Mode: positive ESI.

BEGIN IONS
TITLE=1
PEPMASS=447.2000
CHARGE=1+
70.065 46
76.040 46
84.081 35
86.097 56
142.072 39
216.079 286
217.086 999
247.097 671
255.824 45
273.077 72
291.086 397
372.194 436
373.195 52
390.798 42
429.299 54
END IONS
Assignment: Not annotated. Elutes at 255 s.

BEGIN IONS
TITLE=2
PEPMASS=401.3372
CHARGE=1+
54.017 52
60.081 100 C3H10N+
71.086 72 C5H11+
72.081 684 C4H10N+
73.065 72 C4H9O+
81.070 324 C6H9+
85.029 133 C4H5O2+
86.097 133 C5H12N+
93.070 86 C7H9+
95.086 274 C7H11+
100.069 65
137.132 87 C10H17+
163.148 125 C12H19+
181.159 154 C12H21O+
210.208 72
231.171 70 C11H23N2O3+ (C11H22O lost)
348.290 377 C22H38NO2+ (2 H2O + NH3 lost)
360.105 273
365.318 90 C22H41N2O2+ (2 H2O lost)
366.301 301 C22H40NO3+ (H2O + NH3 lost)
383.329 263 C22H43N2O3+ (H2O lost)
401.339 999 C22H45N2O4+ (precursor)
END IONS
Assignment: C22H45N2O4+; most likely C22H44N2O4 as [M+H]+. No structure assigned. Confidence 0.74. Elutes at 257 s.

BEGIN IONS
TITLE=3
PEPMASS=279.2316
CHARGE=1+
55.055 85 C4H7+
67.055 587 C5H7+
69.070 238 C5H9+
79.055 130 C6H7+
81.070 839 C6H9+ (C12H22O2 lost)
83.086 159 C6H11+ (C12H20O2 lost)
93.070 265 C7H9+ (C11H22O2 lost)
95.086 802 C7H11+ (C11H20O2 lost)
97.065 93 C6H9O+ (C12H22O lost)
97.101 110 C7H13+ (C11H18O2 lost)
105.070 80 C8H9+ (C10H22O2 lost)
107.086 232 C8H11+ (C10H20O2 lost)
109.101 476 C8H13+ (C10H18O2 lost)
119.086 95 C9H11+ (C9H20O2 lost)
121.101 253 C9H13+ (C9H18O2 lost)
123.117 316 C9H15+ (C9H16O2 lost)
131.086 93 C10H11+ (C8H20O2 lost)
133.102 119 C10H13+ (C8H18O2 lost)
135.117 283 C10H15+ (C8H16O2 lost)
137.133 138 C10H17+ (C8H14O2 lost)
145.102 75 C11H13+ (C7H18O2 lost)
147.117 131 C11H15+ (C7H16O2 lost)
149.133 132 C11H17+ (C7H14O2 lost)
161.132 142 C12H17+ (C6H14O2 lost)
173.132 117
243.211 92 C18H27+ (2 H2O lost)
261.221 385 C18H29O+ (H2O lost)
279.232 999 C18H31O2+ (precursor)
END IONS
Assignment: Ion formula C18H31O2+; adduct and structure open. Class: Fatty Acyls. Confidence 1.00. Elutes at 258 s.

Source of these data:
Sample origin: Mus musculus
Acquired on: Q Exactive
Extract: methanol-water (1:1)
Material: ileum
Method: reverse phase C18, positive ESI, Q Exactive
Project: ABX 3D Mouse Plates 1-16
Accession: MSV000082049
